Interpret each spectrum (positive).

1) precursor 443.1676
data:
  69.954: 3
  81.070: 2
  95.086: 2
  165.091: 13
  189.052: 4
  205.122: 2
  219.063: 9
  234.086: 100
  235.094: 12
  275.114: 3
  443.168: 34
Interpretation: Likely formula C22H28O8 ([M+Na]+, ion C22H28NaO8+). Estimated probability 0.95. Energy setting: 27.5.
Peaks:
443.168 = C22H28NaO8+ (precursor)
235.094 = C11H16NaO4+
234.086 = C11H15NaO4+•
219.063 = C10H12NaO4+
165.091 = C10H13O2+

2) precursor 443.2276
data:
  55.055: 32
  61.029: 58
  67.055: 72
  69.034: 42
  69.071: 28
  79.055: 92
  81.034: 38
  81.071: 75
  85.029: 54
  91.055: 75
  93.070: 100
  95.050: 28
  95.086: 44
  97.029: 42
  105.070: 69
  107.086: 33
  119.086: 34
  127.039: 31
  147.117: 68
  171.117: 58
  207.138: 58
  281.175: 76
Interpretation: Ion formula C22H35O9+; adduct and structure open. Estimated probability 0.98. Energy setting: 27.5.
Peaks:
281.175 = C16H25O4+ (loss of C6H10O5)
207.138 = C13H19O2+
171.117 = C13H15+
147.117 = C11H15+
127.039 = C6H7O3+
119.086 = C9H11+
107.086 = C8H11+
105.070 = C8H9+
97.029 = C5H5O2+
95.086 = C7H11+
95.050 = C6H7O+
93.070 = C7H9+
91.055 = C7H7+
85.029 = C4H5O2+
81.071 = C6H9+
81.034 = C5H5O+
79.055 = C6H7+
69.071 = C5H9+
69.034 = C4H5O+
67.055 = C5H7+
61.029 = C2H5O2+
55.055 = C4H7+

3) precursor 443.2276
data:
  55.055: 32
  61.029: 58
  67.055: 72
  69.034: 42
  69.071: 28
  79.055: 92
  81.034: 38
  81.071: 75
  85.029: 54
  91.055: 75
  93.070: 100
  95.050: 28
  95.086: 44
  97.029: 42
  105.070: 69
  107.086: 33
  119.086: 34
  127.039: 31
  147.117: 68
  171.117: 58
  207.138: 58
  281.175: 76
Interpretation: Ion formula C22H35O9+; adduct and structure open. Estimated probability 0.98. Energy setting: 27.5.
Peaks:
281.175 = C16H25O4+ (loss of C6H10O5)
207.138 = C13H19O2+
171.117 = C13H15+
147.117 = C11H15+
127.039 = C6H7O3+
119.086 = C9H11+
107.086 = C8H11+
105.070 = C8H9+
97.029 = C5H5O2+
95.086 = C7H11+
95.050 = C6H7O+
93.070 = C7H9+
91.055 = C7H7+
85.029 = C4H5O2+
81.071 = C6H9+
81.034 = C5H5O+
79.055 = C6H7+
69.071 = C5H9+
69.034 = C4H5O+
67.055 = C5H7+
61.029 = C2H5O2+
55.055 = C4H7+

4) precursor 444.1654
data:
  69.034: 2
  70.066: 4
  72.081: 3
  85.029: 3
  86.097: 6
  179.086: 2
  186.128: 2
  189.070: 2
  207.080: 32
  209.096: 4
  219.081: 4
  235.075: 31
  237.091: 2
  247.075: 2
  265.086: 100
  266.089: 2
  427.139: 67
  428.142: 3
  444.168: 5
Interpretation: Best ion formula, uncertain: C23H26NO8+. Estimated probability 0.61. Energy setting: 27.5.
Peaks:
444.168 = C23H26NO8+ (precursor)
427.139 = C23H23O8+ (loss of NH3)
265.086 = C17H13O3+ (loss of C6H13NO5)
235.075 = C16H11O2+
207.080 = C15H11O+

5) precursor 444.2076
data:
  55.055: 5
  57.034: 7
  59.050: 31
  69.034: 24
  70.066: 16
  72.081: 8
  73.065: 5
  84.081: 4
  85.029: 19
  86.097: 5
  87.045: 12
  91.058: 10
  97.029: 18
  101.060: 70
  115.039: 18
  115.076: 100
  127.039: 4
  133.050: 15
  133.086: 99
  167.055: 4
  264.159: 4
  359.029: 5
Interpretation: Likely formula C17H30O12 ([M+NH4]+, ion C17H34NO12+). Likely class: Fatty Acyls. Estimated probability 0.98. Energy setting: 27.5.
Peaks:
167.055 = C5H11O6+
133.086 = C6H13O3+
133.050 = C5H9O4+
115.076 = C6H11O2+
115.039 = C5H7O3+
101.060 = C5H9O2+
97.029 = C5H5O2+
87.045 = C4H7O2+
85.029 = C4H5O2+
73.065 = C4H9O+
69.034 = C4H5O+
59.050 = C3H7O+
57.034 = C3H5O+
55.055 = C4H7+

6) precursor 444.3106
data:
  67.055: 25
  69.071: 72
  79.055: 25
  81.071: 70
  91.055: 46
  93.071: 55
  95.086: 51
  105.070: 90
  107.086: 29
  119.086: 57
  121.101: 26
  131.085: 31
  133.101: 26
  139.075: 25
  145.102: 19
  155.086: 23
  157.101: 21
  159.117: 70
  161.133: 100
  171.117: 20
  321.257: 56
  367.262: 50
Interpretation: Likely formula C27H38O4 ([M+NH4]+, ion C27H42NO4+). Estimated probability 0.94. Energy setting: 27.5.
Peaks:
321.257 = C24H33+ (loss of C3H9NO4)
171.117 = C13H15+
161.133 = C12H17+
159.117 = C12H15+
157.101 = C12H13+
155.086 = C12H11+
145.102 = C11H13+
139.075 = C8H11O2+
133.101 = C10H13+
131.085 = C10H11+
121.101 = C9H13+
119.086 = C9H11+
107.086 = C8H11+
105.070 = C8H9+
95.086 = C7H11+
93.071 = C7H9+
91.055 = C7H7+
81.071 = C6H9+
79.055 = C6H7+
69.071 = C5H9+
67.055 = C5H7+

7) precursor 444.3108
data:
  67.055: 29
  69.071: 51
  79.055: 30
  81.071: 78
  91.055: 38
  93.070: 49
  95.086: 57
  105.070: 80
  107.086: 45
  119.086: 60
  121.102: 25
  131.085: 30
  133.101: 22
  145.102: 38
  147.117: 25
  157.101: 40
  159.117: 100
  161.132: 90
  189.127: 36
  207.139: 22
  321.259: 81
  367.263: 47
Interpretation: Likely formula C27H38O4 ([M+NH4]+, ion C27H42NO4+). Estimated probability 0.94. Energy setting: 27.5.
Peaks:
367.263 = C25H35O2+ (loss of C2H7NO2)
321.259 = C24H33+ (loss of C3H9NO4)
207.139 = C13H19O2+
189.127 = C13H17O+
161.132 = C12H17+
159.117 = C12H15+
157.101 = C12H13+
147.117 = C11H15+
145.102 = C11H13+
133.101 = C10H13+
131.085 = C10H11+
121.102 = C9H13+
119.086 = C9H11+
107.086 = C8H11+
105.070 = C8H9+
95.086 = C7H11+
93.070 = C7H9+
91.055 = C7H7+
81.071 = C6H9+
79.055 = C6H7+
69.071 = C5H9+
67.055 = C5H7+

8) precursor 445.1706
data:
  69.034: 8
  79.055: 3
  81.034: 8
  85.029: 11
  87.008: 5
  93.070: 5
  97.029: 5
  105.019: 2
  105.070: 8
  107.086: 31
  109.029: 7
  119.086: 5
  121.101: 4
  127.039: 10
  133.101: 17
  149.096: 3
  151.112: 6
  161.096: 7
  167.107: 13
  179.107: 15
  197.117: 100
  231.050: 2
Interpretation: Likely formula C20H28O11 ([M+H]+, ion C20H29O11+). Estimated probability 0.98. Energy setting: 27.5.
Chance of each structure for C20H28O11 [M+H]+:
CC1(C)CC(OC2OC(COC(=O)CC(=O)O)C(O)C(O)C2O)CC2(C)OC(=O)C=C12 (in silico), p=11%
none of these, p=89%
Peaks:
197.117 = C11H17O3+
179.107 = C11H15O2+
167.107 = C10H15O2+
161.096 = C11H13O+
151.112 = C10H15O+
133.101 = C10H13+
127.039 = C6H7O3+
121.101 = C9H13+
119.086 = C9H11+
109.029 = C6H5O2+
107.086 = C8H11+
105.070 = C8H9+
97.029 = C5H5O2+
93.070 = C7H9+
87.008 = C3H3O3+
85.029 = C4H5O2+
81.034 = C5H5O+
69.034 = C4H5O+

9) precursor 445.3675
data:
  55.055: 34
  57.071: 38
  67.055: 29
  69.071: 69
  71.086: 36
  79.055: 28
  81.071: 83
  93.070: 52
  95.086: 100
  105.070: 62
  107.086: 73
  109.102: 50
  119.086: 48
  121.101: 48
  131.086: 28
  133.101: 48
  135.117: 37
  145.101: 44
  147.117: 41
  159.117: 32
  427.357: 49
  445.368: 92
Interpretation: Ion formula C29H49O3+; adduct and structure open. Estimated probability 1.00. Energy setting: 27.5.
Peaks:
445.368 = C29H49O3+ (precursor)
427.357 = C29H47O2+ (loss of H2O)
159.117 = C12H15+
147.117 = C11H15+
145.101 = C11H13+
135.117 = C10H15+
133.101 = C10H13+
131.086 = C10H11+
121.101 = C9H13+
119.086 = C9H11+
109.102 = C8H13+
107.086 = C8H11+
105.070 = C8H9+
95.086 = C7H11+
93.070 = C7H9+
81.071 = C6H9+
79.055 = C6H7+
71.086 = C5H11+
69.071 = C5H9+
67.055 = C5H7+
57.071 = C4H9+
55.055 = C4H7+

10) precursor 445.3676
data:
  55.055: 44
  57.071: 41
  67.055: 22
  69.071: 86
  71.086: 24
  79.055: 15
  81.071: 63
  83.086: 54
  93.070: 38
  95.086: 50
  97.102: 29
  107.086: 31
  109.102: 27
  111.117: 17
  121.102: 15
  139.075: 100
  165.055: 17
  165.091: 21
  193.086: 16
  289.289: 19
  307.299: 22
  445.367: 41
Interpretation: Ion formula C29H49O3+; adduct and structure open. Estimated probability 0.98. Energy setting: 27.5.
Chance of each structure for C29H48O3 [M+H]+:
Cc1c(C)c2c(c(C=O)c1O)CCC(C)(CCCC(C)CCCC(C)CCCC(C)C)O2, p=8%
CC(=CCC1=C(C)C(=O)C2(C)OC2(C)C1=O)CCCC(C)CCCC(C)CCCC(C)C, p=4%
none of these, p=88%
Peaks:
445.367 = C29H49O3+ (precursor)
307.299 = C21H39O+ (loss of C8H10O2)
289.289 = C21H37+ (loss of C8H12O3)
193.086 = C11H13O3+
165.091 = C10H13O2+
165.055 = C9H9O3+
139.075 = C8H11O2+
121.102 = C9H13+
111.117 = C8H15+
109.102 = C8H13+
107.086 = C8H11+
97.102 = C7H13+
95.086 = C7H11+
93.070 = C7H9+
83.086 = C6H11+
81.071 = C6H9+
79.055 = C6H7+
71.086 = C5H11+
69.071 = C5H9+
67.055 = C5H7+
57.071 = C4H9+
55.055 = C4H7+

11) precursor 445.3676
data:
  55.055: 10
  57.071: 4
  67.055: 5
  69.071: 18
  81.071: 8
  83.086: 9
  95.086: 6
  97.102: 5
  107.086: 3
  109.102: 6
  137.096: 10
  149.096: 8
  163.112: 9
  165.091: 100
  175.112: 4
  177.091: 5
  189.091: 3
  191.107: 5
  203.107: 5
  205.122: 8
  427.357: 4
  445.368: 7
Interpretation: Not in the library, but it fragments like alpha-TOCHOPHERYL ACETATE (CC(=O)Oc1c(C)c(C)c2c(c1C)CCC(C)(CCCC(C)CCCC(C)CCCC(C)C)O2) offset by -28.0313 = -C2H4. 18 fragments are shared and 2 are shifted. That gives C29H48O3 ([M+H]+). The link is tentative. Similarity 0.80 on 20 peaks. Energy setting: 27.5.
Peaks:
445.368 = C29H49O3+ (precursor)
165.091 = C10H13O2+
149.096 = C10H13O+
137.096 = C9H13O+
109.102 = C8H13+
107.086 = C8H11+
97.102 = C7H13+
95.086 = C7H11+
83.086 = C6H11+
81.071 = C6H9+
69.071 = C5H9+
67.055 = C5H7+
57.071 = C4H9+
55.055 = C4H7+

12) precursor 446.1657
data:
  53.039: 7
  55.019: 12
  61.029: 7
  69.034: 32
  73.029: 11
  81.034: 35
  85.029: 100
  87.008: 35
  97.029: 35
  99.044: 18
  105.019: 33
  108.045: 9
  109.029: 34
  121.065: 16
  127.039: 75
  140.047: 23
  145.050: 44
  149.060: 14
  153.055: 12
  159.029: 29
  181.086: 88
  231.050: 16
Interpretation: Likely formula C19H24O11 ([M+NH4]+, ion C19H28NO11+). Estimated probability 0.99. Energy setting: 27.5.
Chance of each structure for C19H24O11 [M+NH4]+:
C=CCc1cc(OC)c(O)c(OC2OC(COC(=O)CC(=O)O)C(O)C(O)C2O)c1 (in silico), p=11%
none of these, p=89%
Peaks:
231.050 = C9H11O7+
181.086 = C10H13O3+
159.029 = C6H7O5+
153.055 = C8H9O3+
149.060 = C9H9O2+
145.050 = C6H9O4+
140.047 = C7H8O3+•
127.039 = C6H7O3+
121.065 = C8H9O+
109.029 = C6H5O2+
105.019 = C3H5O4+
99.044 = C5H7O2+
97.029 = C5H5O2+
87.008 = C3H3O3+
85.029 = C4H5O2+
81.034 = C5H5O+
73.029 = C3H5O2+
69.034 = C4H5O+
61.029 = C2H5O2+
55.019 = C3H3O+
53.039 = C4H5+

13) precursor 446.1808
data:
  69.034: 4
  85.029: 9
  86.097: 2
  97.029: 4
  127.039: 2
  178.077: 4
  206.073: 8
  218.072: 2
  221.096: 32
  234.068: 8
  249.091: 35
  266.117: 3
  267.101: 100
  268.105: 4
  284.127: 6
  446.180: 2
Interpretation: Ion formula C23H28NO8+; adduct and structure open. Estimated probability 0.99. Energy setting: 27.5.
Peaks:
446.180 = C23H28NO8+ (precursor)
267.101 = C17H15O3+ (loss of C6H13NO5)
249.091 = C17H13O2+ (loss of C6H15NO6)
221.096 = C16H13O+
85.029 = C4H5O2+

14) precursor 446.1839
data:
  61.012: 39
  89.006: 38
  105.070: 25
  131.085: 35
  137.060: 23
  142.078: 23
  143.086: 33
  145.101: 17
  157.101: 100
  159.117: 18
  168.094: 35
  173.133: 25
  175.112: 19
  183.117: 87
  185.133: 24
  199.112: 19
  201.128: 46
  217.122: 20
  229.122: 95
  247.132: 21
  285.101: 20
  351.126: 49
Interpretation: Likely formula C20H28O8S ([M+NH4]+, ion C20H32NO8S+). Estimated probability 0.99. Energy setting: 27.5.
Peaks:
351.126 = C18H23O5S+ (loss of C2H9NO3)
285.101 = C10H21O7S+ (loss of C10H11NO)
247.132 = C15H19O3+ (loss of C5H13NO5S)
229.122 = C15H17O2+
217.122 = C14H17O2+
201.128 = C14H17O+
199.112 = C14H15O+
185.133 = C14H17+
183.117 = C14H15+
175.112 = C12H15O+
173.133 = C13H17+
168.094 = C13H12+•
159.117 = C12H15+
157.101 = C12H13+
145.101 = C11H13+
143.086 = C11H11+
142.078 = C11H10+•
137.060 = C8H9O2+
131.085 = C10H11+
105.070 = C8H9+
89.006 = C3H5OS+
61.012 = C2H5S+

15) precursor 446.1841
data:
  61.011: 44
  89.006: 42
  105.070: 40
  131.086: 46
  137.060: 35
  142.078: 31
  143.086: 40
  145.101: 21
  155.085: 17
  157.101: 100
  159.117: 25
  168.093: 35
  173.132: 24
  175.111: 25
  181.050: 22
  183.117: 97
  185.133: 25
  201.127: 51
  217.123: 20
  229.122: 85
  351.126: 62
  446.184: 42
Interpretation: Likely formula C20H28O8S ([M+NH4]+, ion C20H32NO8S+). Likely class: Prenol lipids. Estimated probability 0.99. Energy setting: 27.5.
Peaks:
446.184 = C20H32NO8S+ (precursor)
351.126 = C18H23O5S+ (loss of C2H9NO3)
229.122 = C15H17O2+
217.123 = C14H17O2+
201.127 = C14H17O+
185.133 = C14H17+
183.117 = C14H15+
181.050 = C9H9O4+
175.111 = C12H15O+
173.132 = C13H17+
168.093 = C13H12+•
159.117 = C12H15+
157.101 = C12H13+
155.085 = C12H11+
145.101 = C11H13+
143.086 = C11H11+
142.078 = C11H10+•
137.060 = C8H9O2+
131.086 = C10H11+
105.070 = C8H9+
89.006 = C3H5OS+
61.011 = C2H5S+

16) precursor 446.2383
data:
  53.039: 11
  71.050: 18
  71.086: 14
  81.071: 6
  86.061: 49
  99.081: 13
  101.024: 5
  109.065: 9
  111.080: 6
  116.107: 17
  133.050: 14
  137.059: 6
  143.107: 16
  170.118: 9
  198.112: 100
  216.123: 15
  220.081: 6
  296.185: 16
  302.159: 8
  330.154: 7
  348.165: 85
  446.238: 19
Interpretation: Best ion formula, uncertain: C21H36NO9+. Estimated probability 0.87. Energy setting: 27.5.
Peaks:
446.238 = C21H36NO9+ (precursor)
348.165 = C15H26NO8+ (loss of C6H10O)
330.154 = C15H24NO7+ (loss of C6H12O2)
296.185 = C16H26NO4+ (loss of C5H10O5)
220.081 = C8H14NO6+
216.123 = C10H18NO4+
198.112 = C10H16NO3+
170.118 = C9H16NO2+
143.107 = C8H15O2+
137.059 = C8H9O2+
133.050 = C5H9O4+
116.107 = C6H14NO+
111.080 = C7H11O+
109.065 = C7H9O+
101.024 = C4H5O3+
99.081 = C6H11O+
86.061 = C4H8NO+
81.071 = C6H9+
71.086 = C5H11+
71.050 = C4H7O+
53.039 = C4H5+

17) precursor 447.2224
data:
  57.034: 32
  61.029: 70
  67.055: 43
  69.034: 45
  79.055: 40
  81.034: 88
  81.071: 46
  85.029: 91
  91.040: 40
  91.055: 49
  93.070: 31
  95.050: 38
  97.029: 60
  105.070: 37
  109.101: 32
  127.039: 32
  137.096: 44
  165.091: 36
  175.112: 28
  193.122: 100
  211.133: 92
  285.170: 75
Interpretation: Ion formula C21H35O10+; adduct and structure open. Estimated probability 0.99. Energy setting: 27.5.
Peaks:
285.170 = C15H25O5+ (loss of C6H10O5)
211.133 = C12H19O3+
193.122 = C12H17O2+
175.112 = C12H15O+
165.091 = C10H13O2+
137.096 = C9H13O+
127.039 = C6H7O3+
109.101 = C8H13+
105.070 = C8H9+
97.029 = C5H5O2+
95.050 = C6H7O+
93.070 = C7H9+
91.055 = C7H7+
91.040 = C3H7O3+
85.029 = C4H5O2+
81.071 = C6H9+
81.034 = C5H5O+
79.055 = C6H7+
69.034 = C4H5O+
67.055 = C5H7+
61.029 = C2H5O2+
57.034 = C3H5O+

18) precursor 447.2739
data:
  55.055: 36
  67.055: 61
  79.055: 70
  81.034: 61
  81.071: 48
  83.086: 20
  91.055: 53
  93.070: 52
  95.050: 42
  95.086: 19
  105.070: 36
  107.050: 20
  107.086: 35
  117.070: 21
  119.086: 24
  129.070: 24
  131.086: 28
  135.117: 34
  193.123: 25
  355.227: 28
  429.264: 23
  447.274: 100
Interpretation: Ion formula C26H39O6+; adduct and structure open. Estimated probability 0.99. Energy setting: 27.5.
Peaks:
447.274 = C26H39O6+ (precursor)
429.264 = C26H37O5+ (loss of H2O)
355.227 = C23H31O3+ (loss of C3H8O3)
193.123 = C12H17O2+
135.117 = C10H15+
131.086 = C10H11+
129.070 = C10H9+
119.086 = C9H11+
117.070 = C9H9+
107.086 = C8H11+
107.050 = C7H7O+
105.070 = C8H9+
95.086 = C7H11+
95.050 = C6H7O+
93.070 = C7H9+
91.055 = C7H7+
83.086 = C6H11+
81.071 = C6H9+
81.034 = C5H5O+
79.055 = C6H7+
67.055 = C5H7+
55.055 = C4H7+

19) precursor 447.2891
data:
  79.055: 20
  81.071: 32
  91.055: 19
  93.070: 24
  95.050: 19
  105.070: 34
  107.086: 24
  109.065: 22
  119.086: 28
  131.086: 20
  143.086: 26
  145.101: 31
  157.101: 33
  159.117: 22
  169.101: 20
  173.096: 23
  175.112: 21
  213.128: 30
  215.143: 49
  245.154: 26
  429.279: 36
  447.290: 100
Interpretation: Best ion formula, uncertain: C30H39O3+. Estimated probability 0.78. Energy setting: 27.5.
Peaks:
447.290 = C30H39O3+ (precursor)
429.279 = C30H37O2+ (loss of H2O)
245.154 = C16H21O2+
215.143 = C15H19O+
213.128 = C15H17O+
175.112 = C12H15O+
173.096 = C12H13O+
169.101 = C13H13+
159.117 = C12H15+
157.101 = C12H13+
145.101 = C11H13+
143.086 = C11H11+
131.086 = C10H11+
119.086 = C9H11+
109.065 = C7H9O+
107.086 = C8H11+
105.070 = C8H9+
95.050 = C6H7O+
93.070 = C7H9+
91.055 = C7H7+
81.071 = C6H9+
79.055 = C6H7+

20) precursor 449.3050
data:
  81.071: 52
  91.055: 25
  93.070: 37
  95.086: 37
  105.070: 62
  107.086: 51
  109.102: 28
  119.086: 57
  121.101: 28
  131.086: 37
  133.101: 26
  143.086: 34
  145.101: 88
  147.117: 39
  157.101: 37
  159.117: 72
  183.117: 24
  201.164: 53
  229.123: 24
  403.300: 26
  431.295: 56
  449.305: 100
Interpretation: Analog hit: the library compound | CC(C)=CC1CC(C2CCC3(C)C4=CCC5C(C)(C)C(O)CCC5(C)C4CC(C=O)=C23)C(O)O1 | [M+H-2H2O]+ | delta +15.9949 | +O. (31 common, 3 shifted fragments) Ion formula C30H41O3+. The formula is firmer than the structure. Energy setting: 27.5.
Peaks:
449.305 = C30H41O3+ (precursor)
431.295 = C30H39O2+ (loss of H2O)
403.300 = C29H39O+ (loss of CH2O2)
201.164 = C15H21+
183.117 = C14H15+
159.117 = C12H15+
157.101 = C12H13+
147.117 = C11H15+
145.101 = C11H13+
143.086 = C11H11+
133.101 = C10H13+
131.086 = C10H11+
121.101 = C9H13+
119.086 = C9H11+
109.102 = C8H13+
107.086 = C8H11+
105.070 = C8H9+
95.086 = C7H11+
93.070 = C7H9+
81.071 = C6H9+

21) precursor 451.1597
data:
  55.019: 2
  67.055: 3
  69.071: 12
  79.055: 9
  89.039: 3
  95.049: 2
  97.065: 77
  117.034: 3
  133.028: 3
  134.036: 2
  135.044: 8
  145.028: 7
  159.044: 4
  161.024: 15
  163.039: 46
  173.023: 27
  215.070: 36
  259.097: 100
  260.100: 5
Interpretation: Best ion formula, uncertain: C22H27O10+. Estimated probability 0.82. Energy setting: 27.5.
Peaks:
259.097 = C15H15O4+ (loss of C7H12O6)
215.070 = C13H11O3+
163.039 = C9H7O3+
161.024 = C9H5O3+
145.028 = C9H5O2+
135.044 = C8H7O2+
97.065 = C6H9O+
79.055 = C6H7+
69.071 = C5H9+

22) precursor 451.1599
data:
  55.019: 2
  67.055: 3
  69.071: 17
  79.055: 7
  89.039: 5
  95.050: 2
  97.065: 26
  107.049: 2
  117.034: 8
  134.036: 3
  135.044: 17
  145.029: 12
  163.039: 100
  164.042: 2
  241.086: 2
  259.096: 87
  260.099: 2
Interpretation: Likely formula C22H26O10 ([M+H]+, ion C22H27O10+). Estimated probability 0.71. Energy setting: 27.5.
Peaks:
259.096 = C15H15O4+ (loss of C7H12O6)
163.039 = C9H7O3+
145.029 = C9H5O2+
135.044 = C8H7O2+
117.034 = C8H5O+
97.065 = C6H9O+
89.039 = C7H5+
79.055 = C6H7+
69.071 = C5H9+

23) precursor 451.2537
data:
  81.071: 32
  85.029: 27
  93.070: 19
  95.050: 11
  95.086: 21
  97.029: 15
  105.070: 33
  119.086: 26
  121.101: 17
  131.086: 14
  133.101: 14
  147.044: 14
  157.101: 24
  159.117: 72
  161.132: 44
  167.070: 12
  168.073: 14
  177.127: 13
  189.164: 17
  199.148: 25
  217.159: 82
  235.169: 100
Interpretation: Likely formula C21H38O10 ([M+H]+, ion C21H39O10+). Estimated probability 0.96. Energy setting: 27.5.
Peaks:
235.169 = C15H23O2+
217.159 = C15H21O+
199.148 = C15H19+
189.164 = C14H21+
177.127 = C12H17O+
167.070 = C9H11O3+
161.132 = C12H17+
159.117 = C12H15+
157.101 = C12H13+
147.044 = C9H7O2+
133.101 = C10H13+
131.086 = C10H11+
121.101 = C9H13+
119.086 = C9H11+
105.070 = C8H9+
97.029 = C5H5O2+
95.086 = C7H11+
95.050 = C6H7O+
93.070 = C7H9+
85.029 = C4H5O2+
81.071 = C6H9+

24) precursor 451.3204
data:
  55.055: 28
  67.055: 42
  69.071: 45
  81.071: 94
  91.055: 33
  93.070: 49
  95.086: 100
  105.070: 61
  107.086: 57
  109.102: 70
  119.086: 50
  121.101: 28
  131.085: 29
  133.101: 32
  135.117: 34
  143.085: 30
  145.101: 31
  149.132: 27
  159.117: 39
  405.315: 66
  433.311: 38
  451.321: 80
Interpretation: Ion formula C30H43O3+; adduct and structure open. Estimated probability 1.00. Energy setting: 27.5.
Peaks:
451.321 = C30H43O3+ (precursor)
433.311 = C30H41O2+ (loss of H2O)
405.315 = C29H41O+ (loss of CH2O2)
159.117 = C12H15+
149.132 = C11H17+
145.101 = C11H13+
143.085 = C11H11+
135.117 = C10H15+
133.101 = C10H13+
131.085 = C10H11+
121.101 = C9H13+
119.086 = C9H11+
109.102 = C8H13+
107.086 = C8H11+
105.070 = C8H9+
95.086 = C7H11+
93.070 = C7H9+
91.055 = C7H7+
81.071 = C6H9+
69.071 = C5H9+
67.055 = C5H7+
55.055 = C4H7+

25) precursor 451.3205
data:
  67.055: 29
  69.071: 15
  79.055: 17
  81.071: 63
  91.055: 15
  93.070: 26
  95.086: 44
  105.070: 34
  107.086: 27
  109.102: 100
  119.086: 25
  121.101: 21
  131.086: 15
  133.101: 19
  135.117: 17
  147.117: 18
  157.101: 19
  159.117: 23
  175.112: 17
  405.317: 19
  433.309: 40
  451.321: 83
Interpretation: Ion formula C30H43O3+; adduct and structure open. Estimated probability 1.00. Energy setting: 27.5.
Peaks:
451.321 = C30H43O3+ (precursor)
175.112 = C12H15O+
159.117 = C12H15+
157.101 = C12H13+
147.117 = C11H15+
135.117 = C10H15+
133.101 = C10H13+
131.086 = C10H11+
121.101 = C9H13+
119.086 = C9H11+
109.102 = C8H13+
107.086 = C8H11+
105.070 = C8H9+
95.086 = C7H11+
93.070 = C7H9+
91.055 = C7H7+
81.071 = C6H9+
79.055 = C6H7+
69.071 = C5H9+
67.055 = C5H7+

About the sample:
Species named by the depositors: Liriodendron chinense
Instrument: Q Exactive
Dataset: Reference metabolome of Liriodendron chinense, several tissues, redundant spectra removed
